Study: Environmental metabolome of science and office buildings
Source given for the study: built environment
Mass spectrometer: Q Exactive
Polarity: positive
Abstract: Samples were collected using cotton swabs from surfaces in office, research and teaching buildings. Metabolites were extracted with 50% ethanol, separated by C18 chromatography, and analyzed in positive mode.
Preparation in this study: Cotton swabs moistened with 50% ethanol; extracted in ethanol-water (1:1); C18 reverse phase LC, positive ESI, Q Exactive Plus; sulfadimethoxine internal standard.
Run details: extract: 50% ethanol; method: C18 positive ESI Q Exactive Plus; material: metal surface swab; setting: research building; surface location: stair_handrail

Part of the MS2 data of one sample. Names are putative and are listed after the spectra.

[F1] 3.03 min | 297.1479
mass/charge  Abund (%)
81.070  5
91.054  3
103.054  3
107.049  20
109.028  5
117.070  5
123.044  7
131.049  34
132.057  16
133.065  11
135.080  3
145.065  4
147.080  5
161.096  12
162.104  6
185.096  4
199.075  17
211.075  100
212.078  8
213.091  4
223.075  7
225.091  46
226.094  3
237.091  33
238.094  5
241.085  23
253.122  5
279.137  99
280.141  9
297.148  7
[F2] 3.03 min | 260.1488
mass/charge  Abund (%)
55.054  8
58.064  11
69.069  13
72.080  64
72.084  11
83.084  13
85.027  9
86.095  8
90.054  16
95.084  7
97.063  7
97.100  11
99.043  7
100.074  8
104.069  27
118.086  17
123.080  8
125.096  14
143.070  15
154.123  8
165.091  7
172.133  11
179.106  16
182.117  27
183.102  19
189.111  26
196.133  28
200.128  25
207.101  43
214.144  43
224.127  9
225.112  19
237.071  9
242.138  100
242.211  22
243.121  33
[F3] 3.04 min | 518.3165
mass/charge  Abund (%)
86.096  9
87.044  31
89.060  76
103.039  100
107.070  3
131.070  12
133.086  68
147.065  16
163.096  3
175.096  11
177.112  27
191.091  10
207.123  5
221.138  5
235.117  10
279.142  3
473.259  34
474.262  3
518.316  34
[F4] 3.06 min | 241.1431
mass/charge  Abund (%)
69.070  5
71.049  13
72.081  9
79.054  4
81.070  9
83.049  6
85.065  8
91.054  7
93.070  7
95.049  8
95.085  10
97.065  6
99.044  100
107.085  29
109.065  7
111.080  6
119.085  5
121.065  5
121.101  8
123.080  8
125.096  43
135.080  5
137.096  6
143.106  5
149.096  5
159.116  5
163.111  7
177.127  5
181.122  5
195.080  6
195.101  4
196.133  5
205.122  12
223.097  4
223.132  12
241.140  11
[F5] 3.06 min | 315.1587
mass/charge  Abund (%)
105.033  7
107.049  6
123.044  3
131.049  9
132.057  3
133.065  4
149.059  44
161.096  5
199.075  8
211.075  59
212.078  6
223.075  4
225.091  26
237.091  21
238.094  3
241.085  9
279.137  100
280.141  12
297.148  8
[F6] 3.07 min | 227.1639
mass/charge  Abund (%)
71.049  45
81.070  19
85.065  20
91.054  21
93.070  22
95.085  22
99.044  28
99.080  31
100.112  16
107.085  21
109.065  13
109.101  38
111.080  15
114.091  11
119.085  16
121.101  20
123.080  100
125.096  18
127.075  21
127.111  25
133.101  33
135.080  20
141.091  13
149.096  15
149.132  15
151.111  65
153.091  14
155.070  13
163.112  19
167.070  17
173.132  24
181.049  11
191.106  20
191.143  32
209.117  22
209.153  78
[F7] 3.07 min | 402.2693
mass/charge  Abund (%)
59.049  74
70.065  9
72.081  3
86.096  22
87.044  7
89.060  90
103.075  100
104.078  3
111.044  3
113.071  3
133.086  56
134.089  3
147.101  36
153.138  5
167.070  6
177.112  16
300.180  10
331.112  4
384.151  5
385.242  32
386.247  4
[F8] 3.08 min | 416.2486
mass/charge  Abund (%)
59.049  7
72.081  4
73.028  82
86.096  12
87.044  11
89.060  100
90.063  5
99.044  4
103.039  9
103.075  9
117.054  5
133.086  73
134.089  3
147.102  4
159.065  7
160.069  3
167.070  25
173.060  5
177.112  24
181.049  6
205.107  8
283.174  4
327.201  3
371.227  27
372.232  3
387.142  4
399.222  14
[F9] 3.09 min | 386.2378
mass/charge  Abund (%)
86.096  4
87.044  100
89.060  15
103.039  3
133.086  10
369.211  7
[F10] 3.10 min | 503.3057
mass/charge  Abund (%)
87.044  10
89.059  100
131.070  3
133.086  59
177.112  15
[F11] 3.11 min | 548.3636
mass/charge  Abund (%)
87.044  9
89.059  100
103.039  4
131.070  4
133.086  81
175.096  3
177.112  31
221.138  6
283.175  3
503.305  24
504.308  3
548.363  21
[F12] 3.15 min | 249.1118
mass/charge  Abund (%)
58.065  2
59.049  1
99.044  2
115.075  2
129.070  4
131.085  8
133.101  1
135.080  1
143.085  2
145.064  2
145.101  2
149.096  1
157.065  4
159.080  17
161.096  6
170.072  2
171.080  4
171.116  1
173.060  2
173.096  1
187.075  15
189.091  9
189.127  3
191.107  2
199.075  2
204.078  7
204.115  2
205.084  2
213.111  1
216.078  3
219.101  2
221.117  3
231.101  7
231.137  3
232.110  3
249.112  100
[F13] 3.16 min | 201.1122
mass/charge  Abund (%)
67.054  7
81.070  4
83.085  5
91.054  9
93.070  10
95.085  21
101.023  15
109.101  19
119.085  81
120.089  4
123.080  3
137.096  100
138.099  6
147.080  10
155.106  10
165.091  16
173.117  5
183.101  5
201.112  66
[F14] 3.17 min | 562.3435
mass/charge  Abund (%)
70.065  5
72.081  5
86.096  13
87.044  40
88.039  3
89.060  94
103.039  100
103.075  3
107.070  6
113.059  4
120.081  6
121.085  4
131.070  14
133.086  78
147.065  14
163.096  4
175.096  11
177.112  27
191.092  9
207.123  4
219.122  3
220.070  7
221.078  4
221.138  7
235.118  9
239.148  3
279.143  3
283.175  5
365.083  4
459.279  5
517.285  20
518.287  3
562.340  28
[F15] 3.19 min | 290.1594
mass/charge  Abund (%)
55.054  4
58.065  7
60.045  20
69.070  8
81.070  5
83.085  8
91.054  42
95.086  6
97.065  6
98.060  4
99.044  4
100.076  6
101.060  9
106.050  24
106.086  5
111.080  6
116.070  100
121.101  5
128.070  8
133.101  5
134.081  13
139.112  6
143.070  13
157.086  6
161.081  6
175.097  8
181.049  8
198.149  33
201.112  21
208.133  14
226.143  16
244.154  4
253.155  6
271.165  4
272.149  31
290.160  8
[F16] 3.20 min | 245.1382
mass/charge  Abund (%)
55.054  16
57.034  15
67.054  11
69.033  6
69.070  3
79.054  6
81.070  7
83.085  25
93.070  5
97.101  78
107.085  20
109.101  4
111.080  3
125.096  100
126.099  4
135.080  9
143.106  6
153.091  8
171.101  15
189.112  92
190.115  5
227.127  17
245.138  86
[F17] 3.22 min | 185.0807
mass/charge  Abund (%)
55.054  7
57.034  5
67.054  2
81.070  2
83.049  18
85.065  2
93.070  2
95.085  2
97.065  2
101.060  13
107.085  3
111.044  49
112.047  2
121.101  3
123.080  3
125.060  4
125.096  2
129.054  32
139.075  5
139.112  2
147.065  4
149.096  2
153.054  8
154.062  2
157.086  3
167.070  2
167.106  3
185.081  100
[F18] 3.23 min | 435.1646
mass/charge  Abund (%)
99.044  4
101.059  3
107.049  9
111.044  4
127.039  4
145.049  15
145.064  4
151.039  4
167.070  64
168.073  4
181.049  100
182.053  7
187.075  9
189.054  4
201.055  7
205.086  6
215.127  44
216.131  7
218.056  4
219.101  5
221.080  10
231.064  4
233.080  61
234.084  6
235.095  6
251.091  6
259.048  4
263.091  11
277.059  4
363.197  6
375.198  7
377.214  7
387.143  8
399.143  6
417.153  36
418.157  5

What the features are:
F1 (297.1479): Composition C19H21O3+; not identified further. Confidence 1.00.
Fragment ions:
- m/z 81.070 C6H9+
- m/z 107.049 C7H7O+ (loss of C12H14O2)
- m/z 109.028 C6H5O2+ (loss of C13H16O)
- m/z 117.070 C9H9+ (loss of C10H12O3)
- m/z 123.044 C7H7O2+ (loss of C12H14O)
- m/z 131.049 C9H7O+ (loss of C10H14O2)
- m/z 132.057 C9H8O+•
- m/z 133.065 C9H9O+ (loss of C10H12O2)
- m/z 145.065 C10H9O+ (loss of C9H12O2)
- m/z 147.080 C10H11O+ (loss of C9H10O2)
- m/z 161.096 C11H13O+ (loss of C8H8O2)
- m/z 199.075 C13H11O2+ (loss of C6H10O)
- m/z 211.075 C14H11O2+ (loss of C5H10O)
- m/z 213.091 C14H13O2+ (loss of C5H8O)
- m/z 223.075 C15H11O2+ (loss of C4H10O)
- m/z 225.091 C15H13O2+ (loss of C4H8O)
- m/z 237.091 C16H13O2+ (loss of C3H8O)
- m/z 241.085 C15H13O3+ (loss of C4H8)
- m/z 253.122 C17H17O2+ (loss of C2H4O)
- m/z 279.137 C19H19O2+ (loss of H2O)
- m/z 297.148 C19H21O3+ (precursor)
F2 (260.1488): C12H22NO5+; most likely C12H21NO5 as [M+H]+. No structure assigned. Likely class: Carboxylic acids and derivatives. Confidence 0.98.
Fragment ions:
- m/z 55.054 C4H7+
- m/z 58.064 C3H8N+
- m/z 118.086 C5H12NO2+ (loss of C7H10O3)
- m/z 123.080 C8H11O+ (loss of C4H11NO4)
- m/z 125.096 C8H13O+ (loss of C4H9NO4)
- m/z 143.070 C7H11O3+ (loss of C5H11NO2)
- m/z 154.123 C9H16NO+ (loss of C3H6O4)
- m/z 165.091 C10H13O2+ (loss of C2H9NO3)
- m/z 172.133 C9H18NO2+ (loss of C3H4O3)
- m/z 179.106 C11H15O2+ (loss of CH7NO3)
- m/z 182.117 C10H16NO2+ (loss of C2H6O3)
- m/z 183.102 C10H15O3+ (loss of C2H7NO2)
- m/z 189.111 C9H17O4+ (loss of C3H5NO)
- m/z 196.133 C11H18NO2+ (loss of CH2O2 + H2O)
- m/z 200.128 C10H18NO3+ (loss of C2H4O2)
- m/z 207.101 C12H15O3+ (loss of 2 H2O + NH3)
- m/z 214.144 C11H20NO3+ (loss of CH2O2)
- m/z 224.127 C12H18NO3+ (loss of 2 H2O)
- m/z 225.112 C12H17O4+ (loss of H2O + NH3)
- m/z 242.138 C12H20NO4+ (loss of H2O)
F3 (518.3165): C22H48NO12+; most likely C22H44O12 as [M+NH4]+. No structure assigned. Likely class: Carboxylic acids and derivatives.
Candidates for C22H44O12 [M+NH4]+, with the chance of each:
- 0.20 CCOC(=O)COCCOCCOCCOCCOCCOCCOCCOCCOCCO (in silico)
- 0.03 COC(=O)CCOCCOCCOCCOCCOCCOCCOCCOCCOCCO
- 0.77 other
Fragment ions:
- m/z 87.044 C4H7O2+
- m/z 89.060 C4H9O2+
- m/z 103.039 C4H7O3+
- m/z 131.070 C6H11O3+
- m/z 133.086 C6H13O3+
- m/z 147.065 C6H11O4+
- m/z 175.096 C8H15O4+
- m/z 177.112 C8H17O4+
- m/z 191.091 C8H15O5+
- m/z 207.123 C9H19O5+
- m/z 221.138 C10H21O5+
- m/z 235.117 C10H19O6+
- m/z 473.259 C20H41O12+ (loss of C2H7N)
- m/z 518.316 C22H48NO12+ (precursor)
F4 (241.1431): C13H21O4+; most likely C13H20O4 as [M+H]+. No structure assigned. Confidence 0.85.
Fragment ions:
- m/z 69.070 C5H9+ (loss of C8H12O4)
- m/z 71.049 C4H7O+ (loss of C9H14O3)
- m/z 79.054 C6H7+ (loss of C7H14O4)
- m/z 81.070 C6H9+ (loss of C7H12O4)
- m/z 83.049 C5H7O+ (loss of C8H14O3)
- m/z 85.065 C5H9O+ (loss of C8H12O3)
- m/z 91.054 C7H7+ (loss of C6H14O4)
- m/z 93.070 C7H9+ (loss of C6H12O4)
- m/z 95.049 C6H7O+ (loss of C7H14O3)
- m/z 95.085 C7H11+ (loss of C6H10O4)
- m/z 97.065 C6H9O+ (loss of C7H12O3)
- m/z 99.044 C5H7O2+ (loss of C8H14O2)
- m/z 107.085 C8H11+ (loss of C5H10O4)
- m/z 109.065 C7H9O+ (loss of C6H12O3)
- m/z 111.080 C7H11O+ (loss of C6H10O3)
- m/z 119.085 C9H11+ (loss of C4H10O4)
- m/z 121.065 C8H9O+ (loss of C5H12O3)
- m/z 121.101 C9H13+ (loss of C4H8O4)
- m/z 123.080 C8H11O+ (loss of C5H10O3)
- m/z 125.096 C8H13O+ (loss of C5H8O3)
- m/z 135.080 C9H11O+ (loss of C4H10O3)
- m/z 137.096 C9H13O+ (loss of C4H8O3)
- m/z 143.106 C8H15O2+ (loss of C5H6O2)
- m/z 149.096 C10H13O+ (loss of C3H8O3)
- m/z 159.116 C12H15+ (loss of CH6O4)
- m/z 163.111 C11H15O+ (loss of C2H6O3)
- m/z 177.127 C12H17O+ (loss of CH2O2 + H2O)
- m/z 181.122 C11H17O2+ (loss of C2H4O2)
- m/z 195.101 C11H15O3+ (loss of C2H6O)
- m/z 205.122 C13H17O2+ (loss of 2 H2O)
- m/z 223.132 C13H19O3+ (loss of H2O)
F5 (315.1587): Composition C19H23O4+; not identified further. Confidence 1.00.
Fragment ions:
- m/z 105.033 C7H5O+
- m/z 107.049 C7H7O+
- m/z 131.049 C9H7O+ (loss of C10H16O3)
- m/z 149.059 C9H9O2+ (loss of C10H14O2)
- m/z 161.096 C11H13O+ (loss of C8H10O3)
- m/z 199.075 C13H11O2+ (loss of C6H12O2)
- m/z 211.075 C14H11O2+ (loss of C5H12O2)
- m/z 225.091 C15H13O2+ (loss of C4H10O2)
- m/z 237.091 C16H13O2+ (loss of C3H10O2)
- m/z 241.085 C15H13O3+ (loss of C4H10O)
- m/z 279.137 C19H19O2+ (loss of 2 H2O)
- m/z 297.148 C19H21O3+ (loss of H2O)
F6 (227.1639): Composition C13H23O3+; not identified further.
Fragment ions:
- m/z 71.049 C4H7O+ (loss of C9H16O2)
- m/z 81.070 C6H9+ (loss of C7H14O3)
- m/z 85.065 C5H9O+ (loss of C8H14O2)
- m/z 91.054 C7H7+ (loss of C6H16O3)
- m/z 93.070 C7H9+ (loss of C6H14O3)
- m/z 95.085 C7H11+ (loss of C6H12O3)
- m/z 99.044 C5H7O2+ (loss of C8H16O)
- m/z 99.080 C6H11O+ (loss of C7H12O2)
- m/z 107.085 C8H11+ (loss of C5H12O3)
- m/z 109.065 C7H9O+ (loss of C6H14O2)
- m/z 109.101 C8H13+ (loss of C5H10O3)
- m/z 111.080 C7H11O+ (loss of C6H12O2)
- m/z 119.085 C9H11+ (loss of C4H12O3)
- m/z 121.101 C9H13+ (loss of C4H10O3)
- m/z 123.080 C8H11O+ (loss of C5H12O2)
- m/z 125.096 C8H13O+ (loss of C5H10O2)
- m/z 127.075 C7H11O2+ (loss of C6H12O)
- m/z 127.111 C8H15O+ (loss of C5H8O2)
- m/z 133.101 C10H13+ (loss of C3H10O3)
- m/z 141.091 C8H13O2+ (loss of C5H10O)
- m/z 149.096 C10H13O+ (loss of C3H10O2)
- m/z 149.132 C11H17+ (loss of C2H6O3)
- m/z 151.111 C10H15O+ (loss of C3H8O2)
- m/z 153.091 C9H13O2+ (loss of C4H10O)
- m/z 155.070 C8H11O3+ (loss of C5H12)
- m/z 163.112 C11H15O+ (loss of C2H8O2)
- m/z 173.132 C13H17+ (loss of 3 H2O)
- m/z 191.143 C13H19O+ (loss of 2 H2O)
- m/z 209.153 C13H21O2+ (loss of H2O)
F7 (402.2693): Composition C17H40NO9+; not identified further. Likely class: Organooxygen compounds.
Fragment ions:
- m/z 59.049 C3H7O+
- m/z 87.044 C4H7O2+
- m/z 89.060 C4H9O2+
- m/z 103.075 C5H11O2+
- m/z 133.086 C6H13O3+
- m/z 147.101 C7H15O3+
- m/z 167.070 C9H11O3+
- m/z 177.112 C8H17O4+
- m/z 300.180 C15H26NO5+ (loss of C2H14O4)
- m/z 385.242 C17H37O9+ (loss of NH3)
F8 (416.2486): C17H38NO10+; most likely C17H34O10 as [M+NH4]+. No structure assigned. Confidence 0.92.
Candidates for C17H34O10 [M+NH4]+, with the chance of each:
- 0.13 O=COCCOCCOCCOCCOCCOCCOCCOCCO (in silico)
- 0.06 O=C(O)CCOCCOCCOCCOCCOCCOCCOCCO
- 0.03 COC(=O)COCCOCCOCCOCCOCCOCCOCCO
- 0.78 other
Fragment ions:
- m/z 59.049 C3H7O+
- m/z 73.028 C3H5O2+
- m/z 87.044 C4H7O2+
- m/z 89.060 C4H9O2+
- m/z 99.044 C5H7O2+
- m/z 103.039 C4H7O3+
- m/z 103.075 C5H11O2+
- m/z 117.054 C5H9O3+
- m/z 133.086 C6H13O3+
- m/z 159.065 C7H11O4+
- m/z 167.070 C9H11O3+
- m/z 173.060 C11H9O2+
- m/z 177.112 C8H17O4+
- m/z 181.049 C9H9O4+
- m/z 205.107 C9H17O5+
- m/z 283.174 C12H27O7+ (loss of C5H11NO3)
- m/z 371.227 C16H35O9+ (loss of CH3NO)
- m/z 399.222 C17H35O10+ (loss of NH3)
F9 (386.2378): C16H36NO9+; most likely C16H32O9 as [M+NH4]+. No structure assigned. Confidence 1.00.
Candidates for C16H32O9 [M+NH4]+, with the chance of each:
- 0.07 CC(=O)OCCOCCOCCOCCOCCOCCOCCO (in silico)
- 0.03 COC(=O)CCOCCOCCOCCOCCOCCOCCO
- 0.90 other
Fragment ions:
- m/z 87.044 C4H7O2+
- m/z 89.060 C4H9O2+
- m/z 133.086 C6H13O3+
- m/z 369.211 C16H33O9+ (loss of NH3)
F10 (503.3057): C22H46O12, seen as [M+H]+. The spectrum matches undecaethylene glycol, OCCOCCOCCOCCOCCOCCOCCOCCOCCOCCOCCO (MSI level 2). Compound class: Organooxygen compounds. Possibly an in-source product of F11.
Fragment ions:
- m/z 87.044 C4H7O2+
- m/z 89.059 C4H9O2+ from *CCOCCO
- m/z 131.070 C6H11O3+
- m/z 133.086 C6H13O3+ from *CCOCCOCCO
- m/z 177.112 C8H17O4+ from *CCOCCOCCOCCO
F11 (548.3636): C24H54NO12+; most likely C24H50O12 as [M+NH4]+. No structure assigned. Likely class: Organooxygen compounds.
Candidates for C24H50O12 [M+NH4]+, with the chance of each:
- 0.13 CCOCCOCCOCCOCCOCCOCCOCCOCCOCCOCCOCCO (in silico)
- 0.87 other
Fragment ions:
- m/z 87.044 C4H7O2+
- m/z 89.059 C4H9O2+
- m/z 131.070 C6H11O3+
- m/z 133.086 C6H13O3+
- m/z 177.112 C8H17O4+
- m/z 221.138 C10H21O5+
- m/z 503.305 C22H47O12+ (loss of C2H7N)
- m/z 548.363 C24H54NO12+ (precursor)
F12 (249.1118): Composition C14H17O4+; not identified further.
Fragment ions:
- m/z 59.049 C3H7O+ (loss of C11H10O3)
- m/z 99.044 C5H7O2+ (loss of C9H10O2)
- m/z 115.075 C6H11O2+ (loss of C8H6O2)
- m/z 129.070 C10H9+ (loss of C4H8O4)
- m/z 131.085 C10H11+ (loss of C4H6O4)
- m/z 133.101 C10H13+ (loss of C4H4O4)
- m/z 135.080 C9H11O+ (loss of C5H6O3)
- m/z 143.085 C11H11+ (loss of C3H6O4)
- m/z 145.064 C10H9O+ (loss of C4H8O3)
- m/z 145.101 C11H13+ (loss of C3H4O4)
- m/z 149.096 C10H13O+ (loss of C4H4O3)
- m/z 157.065 C11H9O+ (loss of C3H8O3)
- m/z 159.080 C11H11O+ (loss of C3H6O3)
- m/z 161.096 C11H13O+ (loss of C3H4O3)
- m/z 171.080 C12H11O+ (loss of C2H6O3)
- m/z 171.116 C13H15+ (loss of CH2O4)
- m/z 173.060 C11H9O2+ (loss of C3H8O2)
- m/z 173.096 C12H13O+ (loss of C2H4O3)
- m/z 187.075 C12H11O2+ (loss of C2H6O2)
- m/z 189.091 C12H13O2+ (loss of C2H4O2)
- m/z 191.107 C12H15O2+ (loss of C2H2O2)
- m/z 199.075 C13H11O2+ (loss of CH6O2)
- m/z 204.078 C12H12O3+•
- m/z 216.078 C13H12O3+•
- m/z 219.101 C13H15O3+ (loss of CH2O)
- m/z 221.117 C13H17O3+ (loss of CO)
- m/z 231.101 C14H15O3+ (loss of H2O)
- m/z 232.110 C14H16O3+•
- m/z 249.112 C14H17O4+ (precursor)
F13 (201.1122): Composition C10H17O4+; not identified further. Confidence 1.00.
Fragment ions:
- m/z 67.054 C5H7+ (loss of C5H10O4)
- m/z 83.085 C6H11+ (loss of C4H6O4)
- m/z 91.054 C7H7+ (loss of C3H10O4)
- m/z 93.070 C7H9+ (loss of C3H8O4)
- m/z 95.085 C7H11+ (loss of C3H6O4)
- m/z 101.023 C4H5O3+ (loss of C6H12O)
- m/z 109.101 C8H13+ (loss of C2H4O4)
- m/z 119.085 C9H11+ (loss of CH6O4)
- m/z 137.096 C9H13O+ (loss of CH2O2 + H2O)
- m/z 147.080 C10H11O+ (loss of 3 H2O)
- m/z 155.106 C9H15O2+ (loss of CH2O2)
- m/z 165.091 C10H13O2+ (loss of 2 H2O)
- m/z 173.117 C9H17O3+ (loss of CO)
- m/z 183.101 C10H15O3+ (loss of H2O)
- m/z 201.112 C10H17O4+ (precursor)
F14 (562.3435): C24H52NO13+; most likely C24H48O13 as [M+NH4]+. No structure assigned. Likely class: Carboxylic acids and derivatives. Confidence 0.98.
Candidates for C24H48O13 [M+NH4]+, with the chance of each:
- 0.19 CCOC(=O)COCCOCCOCCOCCOCCOCCOCCOCCOCCOCCO (in silico)
- 0.03 COC(=O)CCOCCOCCOCCOCCOCCOCCOCCOCCOCCOCCO
- 0.78 other
Fragment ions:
- m/z 87.044 C4H7O2+
- m/z 89.060 C4H9O2+
- m/z 103.039 C4H7O3+
- m/z 107.070 C4H11O3+
- m/z 113.059 C6H9O2+
- m/z 131.070 C6H11O3+
- m/z 133.086 C6H13O3+
- m/z 147.065 C6H11O4+
- m/z 175.096 C8H15O4+
- m/z 177.112 C8H17O4+
- m/z 191.092 C8H15O5+
- m/z 207.123 C9H19O5+
- m/z 221.138 C10H21O5+
- m/z 235.118 C10H19O6+
- m/z 283.175 C12H27O7+
- m/z 459.279 C20H43O11+ (loss of C4H9NO2)
- m/z 517.285 C22H45O13+ (loss of C2H7N)
- m/z 562.340 C24H52NO13+ (precursor)
F15 (290.1594): C13H24NO6+; most likely C13H23NO6 as [M+H]+. No structure assigned. Confidence 0.98.
Candidates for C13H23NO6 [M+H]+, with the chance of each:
- 0.17 O=C(O)CCCCCCCCC(=O)NC(CO)C(=O)O (in silico)
- 0.83 other
Fragment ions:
- m/z 55.054 C4H7+
- m/z 58.065 C3H8N+
- m/z 60.045 C2H6NO+
- m/z 69.070 C5H9+
- m/z 81.070 C6H9+
- m/z 83.085 C6H11+
- m/z 91.054 C7H7+ (loss of C6H17NO6)
- m/z 95.086 C7H11+ (loss of C6H13NO6)
- m/z 97.065 C6H9O+ (loss of C7H15NO5)
- m/z 98.060 C5H8NO+ (loss of C8H16O5)
- m/z 99.044 C5H7O2+ (loss of C8H17NO4)
- m/z 100.076 C5H10NO+ (loss of C8H14O5)
- m/z 101.060 C5H9O2+ (loss of C8H15NO4)
- m/z 106.050 C3H8NO3+ (loss of C10H16O3)
- m/z 106.086 C4H12NO2+ (loss of C9H12O4)
- m/z 111.080 C7H11O+ (loss of C6H13NO5)
- m/z 116.070 C5H10NO2+ (loss of C8H14O4)
- m/z 121.101 C9H13+ (loss of C4H11NO6)
- m/z 128.070 C6H10NO2+ (loss of C7H14O4)
- m/z 133.101 C10H13+ (loss of C3H11NO6)
- m/z 134.081 C5H12NO3+ (loss of C8H12O3)
- m/z 139.112 C9H15O+ (loss of C4H9NO5)
- m/z 143.070 C7H11O3+ (loss of C6H13NO3)
- m/z 157.086 C8H13O3+ (loss of C5H11NO3)
- m/z 161.081 C7H13O4+ (loss of C6H11NO2)
- m/z 175.097 C8H15O4+ (loss of C5H9NO2)
- m/z 198.149 C11H20NO2+ (loss of C2H4O4)
- m/z 201.112 C10H17O4+ (loss of C3H7NO2)
- m/z 208.133 C12H18NO2+ (loss of CH6O4)
- m/z 226.143 C12H20NO3+ (loss of CH2O2 + H2O)
- m/z 244.154 C12H22NO4+ (loss of CH2O2)
- m/z 272.149 C13H22NO5+ (loss of H2O)
- m/z 290.160 C13H24NO6+ (precursor)
F16 (245.1382): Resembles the [M+H]+ spectrum of Diethyl 2-methyl-3-oxosuccinate (CCOC(=O)C(=O)C(C)C(=O)OCC, m/z 203.0914); the precursor differs by +C3H6. That gives C12H20O5 ([M+H]+). The scaffold is a hypothesis.
Fragment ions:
- m/z 55.054 C4H7+ (loss of C8H14O5)
- m/z 57.034 C3H5O+ (loss of C9H16O4)
- m/z 67.054 C5H7+ (loss of C7H14O5)
- m/z 69.033 C4H5O+ (loss of C8H16O4)
- m/z 69.070 C5H9+ (loss of C7H12O5)
- m/z 79.054 C6H7+ (loss of C6H14O5)
- m/z 81.070 C6H9+ (loss of C6H12O5)
- m/z 83.085 C6H11+ (loss of C6H10O5)
- m/z 93.070 C7H9+ (loss of C5H12O5)
- m/z 97.101 C7H13+ (loss of C5H8O5)
- m/z 107.085 C8H11+ (loss of C4H10O5)
- m/z 109.101 C8H13+ (loss of C4H8O5)
- m/z 111.080 C7H11O+ (loss of C5H10O4)
- m/z 125.096 C8H13O+ (loss of C4H8O4)
- m/z 135.080 C9H11O+ (loss of C3H10O4)
- m/z 153.091 C9H13O2+ (loss of C3H8O3)
- m/z 171.101 C9H15O3+ (loss of C3H6O2)
- m/z 189.112 C9H17O4+ (loss of C3H4O)
- m/z 245.138 C12H21O5+ (precursor)
F17 (185.0807): Composition C9H13O4+; not identified further.
Fragment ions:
- m/z 55.054 C4H7+ (loss of C5H6O4)
- m/z 57.034 C3H5O+ (loss of C6H8O3)
- m/z 81.070 C6H9+ (loss of C3H4O4)
- m/z 83.049 C5H7O+ (loss of C4H6O3)
- m/z 93.070 C7H9+ (loss of C2H4O4)
- m/z 101.060 C5H9O2+ (loss of C4H4O2)
- m/z 107.085 C8H11+ (loss of CH2O4)
- m/z 111.044 C6H7O2+ (loss of C3H6O2)
- m/z 123.080 C8H11O+ (loss of CH2O3)
- m/z 125.060 C7H9O2+ (loss of C2H4O2)
- m/z 129.054 C6H9O3+ (loss of C3H4O)
- m/z 139.075 C8H11O2+ (loss of CH2O2)
- m/z 147.065 C6H11O4+ (loss of C3H2)
- m/z 153.054 C8H9O3+ (loss of CH4O)
- m/z 157.086 C8H13O3+ (loss of CO)
- m/z 185.081 C9H13O4+ (precursor)
F18 (435.1646): C22H27O9+; most likely C22H26O9 as [M+H]+. No structure assigned. Likely class: Furanoid lignans.
Candidates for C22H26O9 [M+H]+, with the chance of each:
- 0.49 Ciwujiatone, COc1cc(C(=O)C2COC(c3cc(OC)c(O)c(OC)c3)C2CO)cc(OC)c1O
- 0.51 other
Fragment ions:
- m/z 107.049 C7H7O+
- m/z 145.049 C6H9O4+
- m/z 151.039 C8H7O3+
- m/z 167.070 C9H11O3+
- m/z 181.049 C9H9O4+
- m/z 187.075 C12H11O2+
- m/z 189.054 C11H9O3+
- m/z 201.055 C12H9O3+
- m/z 205.086 C12H13O3+
- m/z 215.127 C11H19O4+
- m/z 219.101 C13H15O3+
- m/z 221.080 C12H13O4+
- m/z 233.080 C13H13O4+
- m/z 235.095 C13H15O4+
- m/z 251.091 C13H15O5+ (loss of C9H12O4)
- m/z 263.091 C14H15O5+ (loss of C8H12O4)
- m/z 387.143 C21H23O7+ (loss of CH4O2)
- m/z 399.143 C22H23O7+ (loss of 2 H2O)
- m/z 417.153 C22H25O8+ (loss of H2O)
